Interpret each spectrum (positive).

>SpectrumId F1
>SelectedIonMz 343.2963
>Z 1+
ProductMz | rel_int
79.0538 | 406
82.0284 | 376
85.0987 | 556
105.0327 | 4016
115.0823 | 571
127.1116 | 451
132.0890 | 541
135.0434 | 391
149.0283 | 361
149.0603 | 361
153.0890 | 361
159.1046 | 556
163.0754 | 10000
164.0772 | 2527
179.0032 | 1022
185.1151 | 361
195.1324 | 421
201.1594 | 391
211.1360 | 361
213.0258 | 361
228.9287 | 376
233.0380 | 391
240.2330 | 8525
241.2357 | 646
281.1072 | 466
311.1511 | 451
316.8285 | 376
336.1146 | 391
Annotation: The ion is C19H39N2O3+. Confidence 0.99. It comes off at 272 s.
Peaks: 240.2330: C15H30NO+; 163.0754: C10H11O2+; 127.1116: C8H15O+; 105.0327: C7H5O+; 79.0538: C6H7+

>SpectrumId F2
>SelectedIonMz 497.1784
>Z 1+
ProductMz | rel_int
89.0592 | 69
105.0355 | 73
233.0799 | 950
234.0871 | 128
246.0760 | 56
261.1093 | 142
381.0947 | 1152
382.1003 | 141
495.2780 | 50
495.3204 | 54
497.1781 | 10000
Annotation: C25H30NaO9+; most likely C25H30O9 as [M+Na]+. No structure assigned. Confidence 0.91. It comes off at 297 s.
Peaks: 497.1781: precursor; 381.0947: C19H18NaO7+; 261.1093: C13H18NaO4+; 233.0799: C13H13O4+; 89.0592: C4H9O2+

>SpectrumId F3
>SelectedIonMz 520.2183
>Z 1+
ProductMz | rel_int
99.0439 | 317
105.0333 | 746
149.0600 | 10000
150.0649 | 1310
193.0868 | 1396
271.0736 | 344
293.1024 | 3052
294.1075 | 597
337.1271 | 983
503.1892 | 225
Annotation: C26H34NO10+; most likely C26H30O10 as [M+NH4]+. No structure assigned. Confidence 0.95. It comes off at 326 s.
Peaks: 337.1271: C17H21O7+; 293.1024: C15H17O6+; 193.0868: C11H13O3+; 149.0600: C9H9O2+; 105.0333: C7H5O+
Candidates for C26H30O10 [M+NH4]+, with the chance of each: O=C(CCC(=O)OCCOCCOC(=O)c1ccccc1)OCCOCCOC(=O)c1ccccc1 (in silico): 0.23; other: 0.77

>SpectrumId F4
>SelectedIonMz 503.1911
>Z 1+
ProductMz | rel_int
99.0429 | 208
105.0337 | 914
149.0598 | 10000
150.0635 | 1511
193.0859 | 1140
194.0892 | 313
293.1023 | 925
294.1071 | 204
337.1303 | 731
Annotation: C26H31O10+; most likely C26H30O10 as [M+H]+. No structure assigned. Likely class: Benzene and substituted derivatives. Confidence 0.99. It comes off at 327 s.
Peaks: 293.1023: C15H17O6+; 193.0859: C11H13O3+; 149.0598: C9H9O2+; 105.0337: C7H5O+
Candidates for C26H30O10 [M+H]+, with the chance of each: O=C(CCC(=O)OCCOCCOC(=O)c1ccccc1)OCCOCCOC(=O)c1ccccc1 (in silico): 0.22; other: 0.78

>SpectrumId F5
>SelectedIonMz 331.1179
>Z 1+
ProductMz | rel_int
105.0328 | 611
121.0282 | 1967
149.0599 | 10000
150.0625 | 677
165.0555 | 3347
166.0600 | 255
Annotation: C18H19O6+; most likely C18H18O6 as [M+H]+. No structure assigned. Confidence 1.00. It comes off at 328 s.
Peaks: 149.0599: C9H9O2+; 121.0282: C7H5O2+; 105.0328: C7H5O+
Candidates for C18H18O6 [M+H]+, with the chance of each: O=C(OCCOCCOC(=O)c1ccc(O)cc1)c1ccccc1 (in silico): 0.17; O=C(OCCOCCOC(=O)c1ccccc1O)c1ccccc1 (in silico): 0.06; other: 0.77

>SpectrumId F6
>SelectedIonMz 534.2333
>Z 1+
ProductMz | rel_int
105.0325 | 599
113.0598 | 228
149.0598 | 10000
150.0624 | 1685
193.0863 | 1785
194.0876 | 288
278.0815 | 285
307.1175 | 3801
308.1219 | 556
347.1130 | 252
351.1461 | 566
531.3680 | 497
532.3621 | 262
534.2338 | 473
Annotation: C27H36NO10+; most likely C27H32O10 as [M+NH4]+. No structure assigned. Likely class: Benzene and substituted derivatives. Confidence 0.96. It comes off at 340 s.
Peaks: 534.2338: precursor; 307.1175: C16H19O6+; 193.0863: C11H13O3+; 149.0598: C9H9O2+; 105.0325: C7H5O+
Candidates for C27H32O10 [M+NH4]+, with the chance of each: O=C(CCCC(=O)OCCOCCOC(=O)c1ccccc1)OCCOCCOC(=O)c1ccccc1 (in silico): 0.20; other: 0.80

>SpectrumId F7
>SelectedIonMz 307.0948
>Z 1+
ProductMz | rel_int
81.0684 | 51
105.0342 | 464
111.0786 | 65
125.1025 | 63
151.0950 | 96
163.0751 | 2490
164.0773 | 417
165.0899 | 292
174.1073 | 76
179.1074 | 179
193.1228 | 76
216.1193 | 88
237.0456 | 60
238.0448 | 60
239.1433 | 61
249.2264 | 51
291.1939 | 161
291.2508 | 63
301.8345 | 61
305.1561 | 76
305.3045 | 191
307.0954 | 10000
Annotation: C17H16NaO4+; most likely C17H16O4 as [M+Na]+. No structure assigned. Confidence 0.93. It comes off at 342 s.
Peaks: 307.0954: precursor; 165.0899: C10H13O2+; 163.0751: C10H11O2+; 105.0342: C7H5O+
Candidates for C17H16O4 [M+Na]+, with the chance of each: CC(COC(=O)c1ccccc1)OC(=O)c1ccccc1: 0.30; 3-benzoyloxypropyl benzoate, O=C(OCCCOC(=O)c1ccccc1)c1ccccc1: 0.30; other: 0.40

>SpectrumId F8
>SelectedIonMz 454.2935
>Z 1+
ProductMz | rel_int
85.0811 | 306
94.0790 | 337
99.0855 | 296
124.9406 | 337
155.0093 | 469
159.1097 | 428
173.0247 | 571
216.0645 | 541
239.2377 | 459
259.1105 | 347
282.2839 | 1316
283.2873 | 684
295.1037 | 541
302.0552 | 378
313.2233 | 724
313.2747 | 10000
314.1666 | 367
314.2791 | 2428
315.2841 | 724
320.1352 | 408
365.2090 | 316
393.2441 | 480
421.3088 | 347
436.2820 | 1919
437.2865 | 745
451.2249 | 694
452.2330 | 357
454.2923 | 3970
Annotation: LPE 16:0, C21H44NO7P, [M+H]+; lysophosphatidylethanolamine by its class-specific fragments. It comes off at 343 s.
Peaks: 454.2923: precursor; 436.2820: C21H43NO6P+ (H2O lost); 313.2747: C19H37O3+; 239.2377: C16H31O+; 155.0093: C3H8O5P+

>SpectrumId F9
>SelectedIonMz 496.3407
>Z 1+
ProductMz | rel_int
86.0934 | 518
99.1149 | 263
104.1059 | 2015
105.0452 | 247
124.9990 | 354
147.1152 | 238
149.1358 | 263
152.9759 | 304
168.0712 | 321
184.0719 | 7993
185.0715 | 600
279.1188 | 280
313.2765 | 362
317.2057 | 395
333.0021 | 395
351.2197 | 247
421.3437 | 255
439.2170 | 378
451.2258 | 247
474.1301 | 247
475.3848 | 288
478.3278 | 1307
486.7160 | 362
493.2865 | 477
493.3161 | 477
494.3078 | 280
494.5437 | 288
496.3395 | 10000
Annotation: [M+H]+ of LPC 16:0, C24H50NO7P (rule-based lipid annotation). It comes off at 346 s.
Peaks: 496.3395: precursor; 478.3278: C24H49NO6P+ (H2O lost); 184.0719: C9H12O4+•; 124.9990: C2H6O4P+; 104.1059: C5H14NO+

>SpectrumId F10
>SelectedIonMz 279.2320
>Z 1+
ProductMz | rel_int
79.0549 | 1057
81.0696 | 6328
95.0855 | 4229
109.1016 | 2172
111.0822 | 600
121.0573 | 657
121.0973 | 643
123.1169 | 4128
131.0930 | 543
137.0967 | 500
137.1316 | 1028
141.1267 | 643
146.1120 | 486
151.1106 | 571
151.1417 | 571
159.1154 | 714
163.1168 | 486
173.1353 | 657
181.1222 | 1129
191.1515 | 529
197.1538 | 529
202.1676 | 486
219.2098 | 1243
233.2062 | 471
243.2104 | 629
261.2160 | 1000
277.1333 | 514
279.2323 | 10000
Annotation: The ion is C18H31O2+. Confidence 1.00. It comes off at 347 s.
Peaks: 279.2323: precursor; 243.2104: C18H27+ (2 H2O lost); 219.2098: C16H27+ (C2H4O2 lost); 197.1538: C12H21O2+ (C6H10 lost); 181.1222: C11H17O2+ (C7H14 lost); 151.1106: C10H15O+; 141.1267: C9H17O+; 137.1316: C10H17+; 137.0967: C9H13O+; 123.1169: C9H15+; 109.1016: C8H13+; 95.0855: C7H11+; 81.0696: C6H9+; 79.0549: C6H7+

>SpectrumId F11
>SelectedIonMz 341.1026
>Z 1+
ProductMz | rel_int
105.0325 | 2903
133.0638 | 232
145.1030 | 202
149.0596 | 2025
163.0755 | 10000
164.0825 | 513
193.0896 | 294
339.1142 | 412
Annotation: The ion is C19H17O6+. Confidence 0.98. It comes off at 354 s.
Peaks: 163.0755: C10H11O2+; 149.0596: C9H9O2+; 105.0325: C7H5O+

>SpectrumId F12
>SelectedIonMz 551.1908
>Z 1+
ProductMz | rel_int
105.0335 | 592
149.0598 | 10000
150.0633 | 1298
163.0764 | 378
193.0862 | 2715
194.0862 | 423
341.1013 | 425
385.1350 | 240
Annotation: C30H31O10+; most likely C30H30O10 as [M+H]+. No structure assigned. Likely class: Benzene and substituted derivatives. Confidence 0.98. It comes off at 355 s.
Peaks: 341.1013: C19H17O6+; 193.0862: C11H13O3+; 149.0598: C9H9O2+; 105.0335: C7H5O+
Candidates for C30H30O10 [M+H]+, with the chance of each: O=C(OCCOCCOC(=O)c1ccccc1C(=O)OCCOCCOC(=O)c1ccccc1)c1ccccc1 (in silico): 0.22; other: 0.78

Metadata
Sample origin: Homo sapiens
Instrument: maXis
Preparation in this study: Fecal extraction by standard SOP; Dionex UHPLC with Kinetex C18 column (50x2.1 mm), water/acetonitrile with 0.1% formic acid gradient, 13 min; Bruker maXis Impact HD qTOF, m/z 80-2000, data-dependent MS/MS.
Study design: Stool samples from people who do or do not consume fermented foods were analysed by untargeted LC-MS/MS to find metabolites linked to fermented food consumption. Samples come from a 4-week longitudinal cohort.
Material: feces
Study: Danone fermentation study
